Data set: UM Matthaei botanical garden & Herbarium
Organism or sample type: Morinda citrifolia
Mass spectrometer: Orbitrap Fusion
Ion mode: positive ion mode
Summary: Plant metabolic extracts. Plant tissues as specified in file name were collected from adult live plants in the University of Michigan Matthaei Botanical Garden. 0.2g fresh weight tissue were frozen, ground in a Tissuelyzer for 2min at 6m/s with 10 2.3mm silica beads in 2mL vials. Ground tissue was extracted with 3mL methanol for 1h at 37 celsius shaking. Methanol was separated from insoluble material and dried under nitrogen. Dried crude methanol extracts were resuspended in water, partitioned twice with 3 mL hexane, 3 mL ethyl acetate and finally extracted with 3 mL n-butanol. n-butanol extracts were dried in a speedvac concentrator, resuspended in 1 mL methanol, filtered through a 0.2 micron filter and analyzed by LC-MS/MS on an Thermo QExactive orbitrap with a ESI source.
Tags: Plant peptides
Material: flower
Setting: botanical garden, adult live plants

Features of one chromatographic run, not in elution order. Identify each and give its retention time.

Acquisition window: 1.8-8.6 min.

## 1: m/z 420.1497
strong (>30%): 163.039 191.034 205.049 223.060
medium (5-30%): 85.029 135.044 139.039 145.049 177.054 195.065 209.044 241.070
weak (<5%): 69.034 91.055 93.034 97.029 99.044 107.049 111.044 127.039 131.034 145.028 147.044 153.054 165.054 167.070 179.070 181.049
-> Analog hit: Geniposide | COC(=O)C1=COC(OC2OC(CO)C(O)C(O)C2O)C2C(CO)=CCC12 | [M+NH4]+ | delta +13.9793 | +O -H2. Ion C17H26NO11+, neutral C17H22O11. Probably CH2 oxidized to a carbonyl; the site is not known. The link is tentative. Elutes at 2.98 min.
Assigned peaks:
  m/z 241.070 C11H13O6+ (C6H13NO5 lost)
  m/z 223.060 C11H11O5+ (C6H15NO6 lost)
  m/z 209.044 C10H9O5+
  m/z 205.049 C11H9O4+
  m/z 195.065 C10H11O4+
  m/z 191.034 C10H7O4+
  m/z 181.049 C9H9O4+
  m/z 179.070 C10H11O3+
  m/z 177.054 C10H9O3+
  m/z 167.070 C9H11O3+
  m/z 163.039 C9H7O3+
  m/z 147.044 C9H7O2+
  m/z 145.049 C6H9O4+
  m/z 145.028 C9H5O2+
  m/z 135.044 C8H7O2+
  m/z 127.039 C6H7O3+
  m/z 107.049 C7H7O+
  m/z 97.029 C5H5O2+
  m/z 93.034 C6H5O+
  m/z 91.055 C7H7+
  m/z 85.029 C4H5O2+

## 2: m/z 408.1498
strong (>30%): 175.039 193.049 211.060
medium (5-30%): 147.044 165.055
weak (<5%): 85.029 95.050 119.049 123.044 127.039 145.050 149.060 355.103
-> Level 3: related to the [M+NH4]+ ion of Theviridoside, COC(=O)C1=COC(OC2OC(CO)C(O)C(O)C2O)C2C(CO)=CCC12O, with -CH2 (-14.0157 Da). Formula C16H22O11, [M+NH4]+. The link is tentative. Elutes at 1.93 min.
Assigned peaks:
  m/z 355.103 C16H19O9+ (2 H2O + NH3 lost)
  m/z 211.060 C10H11O5+ (C6H15NO6 lost)
  m/z 193.049 C10H9O4+
  m/z 175.039 C10H7O3+
  m/z 165.055 C9H9O3+
  m/z 147.044 C9H7O2+
  m/z 119.049 C8H7O+
  m/z 95.050 C6H7O+

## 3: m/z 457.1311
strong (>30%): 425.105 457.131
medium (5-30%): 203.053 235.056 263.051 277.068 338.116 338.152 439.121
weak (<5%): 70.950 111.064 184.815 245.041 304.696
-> C18H26NaO12+; most likely C18H26O12 as [M+Na]+. No structure assigned. Likely class: Prenol lipids. Elutes at 2.35 min.
Assigned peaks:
  m/z 457.131 precursor
  m/z 439.121 C18H24NaO11+ (H2O lost)
  m/z 425.105 C17H22NaO11+ (CH4O lost)
  m/z 277.068 C12H14NaO6+ (C6H12O6 lost)
  m/z 245.041 C11H10NaO5+
  m/z 203.053 C6H12NaO6+

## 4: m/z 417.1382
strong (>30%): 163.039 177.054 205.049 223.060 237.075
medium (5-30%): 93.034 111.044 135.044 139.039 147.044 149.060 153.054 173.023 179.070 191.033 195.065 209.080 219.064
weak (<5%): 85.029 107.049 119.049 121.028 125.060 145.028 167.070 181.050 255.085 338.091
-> Ion formula C18H25O11+; adduct and structure open. Elutes at 3.32 min.
Ranked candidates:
  COC(=O)C1=COC(OC2OC(CO)C(O)C(O)C2O)C2C1C=CC2(O)C(O)OC as [M+H-H2O]+ (in silico) 14%
  COC(=O)C1=COC(OC2OC(CO)C(O)C(O)C2O)C2C(C(=O)OC)C=CC12 as [M+H]+ (in silico) 4%
  none of these 82%
Assigned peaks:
  m/z 237.075 C12H13O5+ (C6H12O6 lost)
  m/z 223.060 C11H11O5+ (C7H14O6 lost)
  m/z 219.064 C12H11O4+ (C6H14O7 lost)
  m/z 209.080 C11H13O4+
  m/z 205.049 C11H9O4+
  m/z 195.065 C10H11O4+
  m/z 191.033 C10H7O4+
  m/z 179.070 C10H11O3+
  m/z 177.054 C10H9O3+
  m/z 167.070 C9H11O3+
  m/z 163.039 C9H7O3+
  m/z 153.054 C8H9O3+
  m/z 149.060 C9H9O2+
  m/z 147.044 C9H7O2+
  m/z 139.039 C7H7O3+
  m/z 135.044 C8H7O2+
  m/z 119.049 C8H7O+
  m/z 111.044 C6H7O2+
  m/z 107.049 C7H7O+
  m/z 93.034 C6H5O+

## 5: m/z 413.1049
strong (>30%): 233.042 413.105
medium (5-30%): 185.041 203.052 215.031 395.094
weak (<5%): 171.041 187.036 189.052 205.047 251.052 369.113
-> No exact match. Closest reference: Geniposidic acid, O=C(O)C1=COC(OC2OC(CO)C(O)C(O)C2O)C2C(CO)=CCC12 ([M+Na]+ 397.1105), shifted by +15.9949 (+O). So [M+Na]+ of C16H22O11. Reads as an extra oxygen (hydroxylated or oxidized form). The scaffold is a hypothesis. Elutes at 2.22 min.
Assigned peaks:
  m/z 413.105 precursor
  m/z 395.094 C16H20NaO10+ (H2O lost)
  m/z 251.052 C10H12NaO6+ (C6H10O5 lost)
  m/z 233.042 C10H10NaO5+ (C6H12O6 lost)
  m/z 215.031 C10H8NaO4+ (C6H14O7 lost)
  m/z 205.047 C9H10NaO4+
  m/z 203.052 C6H12NaO6+
  m/z 189.052 C9H10NaO3+
  m/z 185.041 C6H10NaO5+

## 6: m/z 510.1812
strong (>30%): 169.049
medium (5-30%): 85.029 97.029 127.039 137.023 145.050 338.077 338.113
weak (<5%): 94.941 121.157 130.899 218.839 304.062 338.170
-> C20H32NO14+; most likely C20H28O14 as [M+NH4]+. No structure assigned. Elutes at 3.68 min.
Assigned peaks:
  m/z 169.049 C8H9O4+
  m/z 145.050 C6H9O4+
  m/z 137.023 C7H5O3+
  m/z 127.039 C6H7O3+
  m/z 97.029 C5H5O2+
  m/z 85.029 C4H5O2+

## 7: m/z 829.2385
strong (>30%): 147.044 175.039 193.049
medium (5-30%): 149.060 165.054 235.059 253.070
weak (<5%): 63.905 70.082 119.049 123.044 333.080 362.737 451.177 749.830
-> Ion formula C36H45O22+; adduct and structure open. Elutes at 3.77 min.
Ranked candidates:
  asperuloside, CC(=O)OCC1=CC2OC(=O)C3=COC(OC4OC(CO)C(O)C(O)C4O)C1C32 as [2M+H]+ 30%
  CC(=O)OCC1=CC(O)C2C(C(=O)OC3C(OC4OC=C5C(=O)OC6C=C(COC(C)=O)C4C56)OC(CO)C(O)C3O)=COC(OC3OC(CO)C(O)C(O)C3O)C12 as [M+H]+ 19%
  CC(=O)OCC1=CC(O)C2C(C(=O)OCC3OC(OC4OC=C5C(=O)OC6C=C(COC(C)=O)C4C56)C(O)C(O)C3O)=COC(OC3OC(CO)C(O)C(O)C3O)C12 as [M+H]+ 6%
  CC(=O)OCC1=CC2OC(=O)C3=COC(OCC4OC(O)C(O)C(O)C4O)C1C32 as [2M+H]+ 3%
  none of these 42%
Assigned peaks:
  m/z 253.070 C12H13O6+
  m/z 235.059 C12H11O5+
  m/z 193.049 C10H9O4+
  m/z 175.039 C10H7O3+
  m/z 165.054 C9H9O3+
  m/z 149.060 C9H9O2+
  m/z 147.044 C9H7O2+
  m/z 119.049 C8H7O+

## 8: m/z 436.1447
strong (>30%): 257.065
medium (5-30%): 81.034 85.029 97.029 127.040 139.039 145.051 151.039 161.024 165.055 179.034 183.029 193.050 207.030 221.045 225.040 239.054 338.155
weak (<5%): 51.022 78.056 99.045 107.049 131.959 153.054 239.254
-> C17H26NO12+; most likely C17H22O12 as [M+NH4]+. No structure assigned. Elutes at 2.53 min.
Assigned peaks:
  m/z 257.065 C11H13O7+ (C6H13NO5 lost)
  m/z 239.054 C11H11O6+ (C6H15NO6 lost)
  m/z 225.040 C10H9O6+
  m/z 221.045 C11H9O5+
  m/z 193.050 C10H9O4+
  m/z 183.029 C8H7O5+
  m/z 179.034 C9H7O4+
  m/z 165.055 C9H9O3+
  m/z 161.024 C9H5O3+
  m/z 153.054 C8H9O3+
  m/z 151.039 C8H7O3+
  m/z 139.039 C7H7O3+
  m/z 127.040 C6H7O3+
  m/z 107.049 C7H7O+
  m/z 99.045 C5H7O2+
  m/z 97.029 C5H5O2+
  m/z 85.029 C4H5O2+
  m/z 81.034 C5H5O+

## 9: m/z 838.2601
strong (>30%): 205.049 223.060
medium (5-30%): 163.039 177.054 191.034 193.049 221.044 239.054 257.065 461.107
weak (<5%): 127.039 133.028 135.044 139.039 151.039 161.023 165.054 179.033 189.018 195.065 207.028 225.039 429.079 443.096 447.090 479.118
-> C34H48NO23+; most likely C34H44O23 as [M+NH4]+. No structure assigned. Elutes at 3.89 min.
Ranked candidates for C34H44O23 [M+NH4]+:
  COC(=O)C1=COC(OC2OC(CO)C(O)C(O)C2O)C2C(=COC(O)C3(O)C4OC4C4C(C(=O)OC)=COC(OC5OC(CO)C(O)C(O)C5O)C43)C3OC3C12 24%
  none of these 76%
Assigned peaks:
  m/z 461.107 C22H21O11+
  m/z 257.065 C11H13O7+
  m/z 239.054 C11H11O6+
  m/z 223.060 C11H11O5+
  m/z 221.044 C11H9O5+
  m/z 207.028 C10H7O5+
  m/z 205.049 C11H9O4+
  m/z 193.049 C10H9O4+
  m/z 191.034 C10H7O4+
  m/z 177.054 C10H9O3+
  m/z 165.054 C9H9O3+
  m/z 163.039 C9H7O3+

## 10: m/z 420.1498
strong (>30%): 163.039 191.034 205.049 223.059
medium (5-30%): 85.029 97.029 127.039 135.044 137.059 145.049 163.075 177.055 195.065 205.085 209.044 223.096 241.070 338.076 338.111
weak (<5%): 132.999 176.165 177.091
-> C17H26NO11+; most likely C17H22O11 as [M+NH4]+. No structure assigned. Likely class: Prenol lipids. Elutes at 3.40 min.
Ranked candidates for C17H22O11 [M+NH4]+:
  COC(=O)C1=COC(OC2OC(CO)C(O)C(O)C2O)C2C1C=CC2(O)C=O 24%
  10-methylixoside, COC(=O)C1=CCC2C(C(=O)O)=COC(OC3OC(CO)C(O)C(O)C3O)C12 10%
  COC(=O)C1=COC(OC2OC(CO)C(O)C(O)C2O)C2C(C(=O)O)=CCC12 3%
  COC(=O)C1=COC(OC2OC(CO)C(O)C(O)C2O)C2C(C)=CC(=O)C12O (in silico) 3%
  none of these 60%
Assigned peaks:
  m/z 241.070 C11H13O6+ (C6H13NO5 lost)
  m/z 223.096 C12H15O4+ (C5H11NO7 lost)
  m/z 223.059 C11H11O5+ (C6H15NO6 lost)
  m/z 209.044 C10H9O5+
  m/z 205.085 C12H13O3+
  m/z 205.049 C11H9O4+
  m/z 195.065 C10H11O4+
  m/z 191.034 C10H7O4+
  m/z 177.091 C11H13O2+
  m/z 177.055 C10H9O3+
  m/z 163.075 C10H11O2+
  m/z 163.039 C9H7O3+
  m/z 145.049 C6H9O4+
  m/z 137.059 C8H9O2+
  m/z 135.044 C8H7O2+
  m/z 127.039 C6H7O3+
  m/z 97.029 C5H5O2+
  m/z 85.029 C4H5O2+

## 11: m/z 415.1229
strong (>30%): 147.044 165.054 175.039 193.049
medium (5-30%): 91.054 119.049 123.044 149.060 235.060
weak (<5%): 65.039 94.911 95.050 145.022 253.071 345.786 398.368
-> C18H24O12, seen as [M+H-H2O]+. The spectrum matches Asperulosidic acid, CC(=O)OCC1=CC(O)C2C(C(=O)O)=COC(OC3OC(CO)C(O)C(O)C3O)C12 (MSI level 2). A positional isomer or stereoisomer could give the same spectrum. Class: Lipids and lipid-like molecules > Prenol lipids. Elutes at 3.36 min.
Assigned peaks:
  m/z 253.071 C12H13O6+ (C6H10O5 lost)
  m/z 235.060 C12H11O5+ (C6H12O6 lost)
  m/z 193.049 C10H9O4+
  m/z 175.039 C10H7O3+
  m/z 165.054 C9H9O3+
  m/z 149.060 C9H9O2+
  m/z 147.044 C9H7O2+
  m/z 123.044 C7H7O2+
  m/z 119.049 C8H7O+
  m/z 95.050 C6H7O+
  m/z 91.054 C7H7+

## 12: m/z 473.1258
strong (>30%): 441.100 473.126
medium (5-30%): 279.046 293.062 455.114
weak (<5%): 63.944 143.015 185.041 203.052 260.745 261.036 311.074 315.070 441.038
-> C18H26NaO13+; most likely C18H26O13 as [M+Na]+. No structure assigned. Elutes at 2.92 min.
Ranked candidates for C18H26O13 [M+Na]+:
  COC(=O)C1=COC(OC2OC(CO)C(O)C(O)C2O)C2C1C1OC1C2(O)C(O)OC 24%
  COC(=O)C1=COC(OC2OC(CO)C(O)C(O)C2O)C2C(C(=O)OC)CC(O)C12O (in silico) 5%
  COC(=O)C1=COC(OC2OC(CO)C(O)C(O)C2O)C2C1C(O)CC2(O)C(=O)OC (in silico) 3%
  none of these 68%
Assigned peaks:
  m/z 473.126 precursor
  m/z 441.100 C17H22NaO12+ (CH4O lost)
  m/z 311.074 C12H16NaO8+ (C6H10O5 lost)
  m/z 279.046 C11H12NaO7+ (C7H14O6 lost)
  m/z 203.052 C6H12NaO6+

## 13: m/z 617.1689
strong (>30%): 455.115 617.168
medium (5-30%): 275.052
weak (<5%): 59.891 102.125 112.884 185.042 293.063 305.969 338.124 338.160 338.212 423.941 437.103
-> C24H34NaO17+; most likely C24H34O17 as [M+Na]+. No structure assigned. Elutes at 1.94 min.
Ranked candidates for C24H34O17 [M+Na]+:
  CC(=O)OCC1(O)C=CC2C(C(=O)OC3OC(CO)C(O)C(O)C3O)=COC(OC3OC(CO)C(O)C(O)C3O)C21 (in silico) 12%
  CC(=O)OCC1=CC(O)C2C(C(=O)OC3OC(CO)C(O)C(O)C3O)=COC(OC3OC(CO)C(O)C(O)C3O)C12 (in silico) 4%
  none of these 84%
Assigned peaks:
  m/z 617.168 precursor
  m/z 455.115 C18H24NaO12+ (C6H10O5 lost)
  m/z 293.063 C12H14NaO7+
  m/z 275.052 C12H12NaO6+

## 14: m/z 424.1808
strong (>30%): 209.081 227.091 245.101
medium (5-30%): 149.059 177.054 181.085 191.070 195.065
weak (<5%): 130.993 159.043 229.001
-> C17H30NO11+; most likely C17H26O11 as [M+NH4]+. No structure assigned. Likely class: Prenol lipids. Elutes at 3.08 min.
Ranked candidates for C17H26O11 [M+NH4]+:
  Ipolamiide, COC(=O)C1=COC(OC2OC(CO)C(O)C(O)C2O)C2C(C)(O)CCC12O 29%
  5,9-epi-penstemoside, COC(=O)C1=COC(OC2OC(CO)C(O)C(O)C2O)C2C(C)CC(O)C12O 6%
  Shanzhiside methyl ester, COC(=O)C1=COC(OC2OC(CO)C(O)C(O)C2O)C2C1C(O)CC2(C)O 6%
  none of these 59%
Assigned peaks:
  m/z 245.101 C11H17O6+ (C6H13NO5 lost)
  m/z 227.091 C11H15O5+ (C6H15NO6 lost)
  m/z 209.081 C11H13O4+
  m/z 195.065 C10H11O4+
  m/z 191.070 C11H11O3+
  m/z 181.085 C10H13O3+
  m/z 177.054 C10H9O3+
  m/z 149.059 C9H9O2+

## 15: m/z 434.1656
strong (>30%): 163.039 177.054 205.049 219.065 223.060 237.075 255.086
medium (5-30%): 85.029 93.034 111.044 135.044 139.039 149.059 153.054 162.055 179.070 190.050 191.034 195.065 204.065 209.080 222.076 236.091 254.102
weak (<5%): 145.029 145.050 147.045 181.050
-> Ion formula C18H28NO11+; adduct and structure open. Elutes at 3.32 min.
Ranked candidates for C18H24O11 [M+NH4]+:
  COC(=O)C1=COC(OC2OC(CO)C(O)C(O)C2O)C2C(C(=O)OC)=CCC12 (in silico) 10%
  none of these 90%
Assigned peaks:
  m/z 255.086 C12H15O6+ (C6H13NO5 lost)
  m/z 254.102 C12H16NO5+ (C6H12O6 lost)
  m/z 237.075 C12H13O5+ (C6H15NO6 lost)
  m/z 236.091 C12H14NO4+ (C6H14O7 lost)
  m/z 223.060 C11H11O5+
  m/z 222.076 C11H12NO4+
  m/z 219.065 C12H11O4+
  m/z 209.080 C11H13O4+
  m/z 205.049 C11H9O4+
  m/z 204.065 C11H10NO3+
  m/z 195.065 C10H11O4+
  m/z 191.034 C10H7O4+
  m/z 190.050 C10H8NO3+
  m/z 179.070 C10H11O3+
  m/z 177.054 C10H9O3+
  m/z 163.039 C9H7O3+
  m/z 162.055 C9H8NO2+
  m/z 153.054 C8H9O3+
  m/z 149.059 C9H9O2+
  m/z 139.039 C7H7O3+
  m/z 135.044 C8H7O2+
  m/z 111.044 C6H7O2+
  m/z 93.034 C6H5O+
  m/z 85.029 C4H5O2+

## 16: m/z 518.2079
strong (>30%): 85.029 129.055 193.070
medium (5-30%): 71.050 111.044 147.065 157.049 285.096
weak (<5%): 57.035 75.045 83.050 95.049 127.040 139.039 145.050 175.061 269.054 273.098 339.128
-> C19H36NO15+; most likely C19H32O15 as [M+NH4]+. No structure assigned. Likely class: Organooxygen compounds. Elutes at 1.87 min.
Assigned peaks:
  m/z 193.070 C7H13O6+
  m/z 157.049 C7H9O4+
  m/z 147.065 C6H11O4+
  m/z 129.055 C6H9O3+
  m/z 111.044 C6H7O2+
  m/z 85.029 C4H5O2+
  m/z 83.050 C5H7O+
  m/z 71.050 C4H7O+

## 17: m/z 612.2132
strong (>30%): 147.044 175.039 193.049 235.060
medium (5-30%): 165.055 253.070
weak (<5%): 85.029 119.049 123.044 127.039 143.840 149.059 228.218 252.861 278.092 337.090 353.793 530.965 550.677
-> Ion formula C24H38NO17+; adduct and structure open. Likely class: Prenol lipids. Elutes at 1.95 min.
Assigned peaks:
  m/z 253.070 C12H13O6+
  m/z 235.060 C12H11O5+
  m/z 193.049 C10H9O4+
  m/z 175.039 C10H7O3+
  m/z 165.055 C9H9O3+
  m/z 147.044 C9H7O2+

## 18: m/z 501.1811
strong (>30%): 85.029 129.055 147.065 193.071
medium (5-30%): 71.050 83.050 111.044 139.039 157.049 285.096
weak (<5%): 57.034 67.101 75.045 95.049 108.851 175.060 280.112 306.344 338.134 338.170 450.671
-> C19H33O15+; most likely C19H32O15 as [M+H]+. No structure assigned. Likely class: Organooxygen compounds. Elutes at 1.87 min.
Assigned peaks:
  m/z 193.071 C7H13O6+
  m/z 157.049 C7H9O4+
  m/z 147.065 C6H11O4+
  m/z 139.039 C7H7O3+
  m/z 129.055 C6H9O3+
  m/z 111.044 C6H7O2+
  m/z 95.049 C6H7O+
  m/z 85.029 C4H5O2+
  m/z 83.050 C5H7O+
  m/z 71.050 C4H7O+
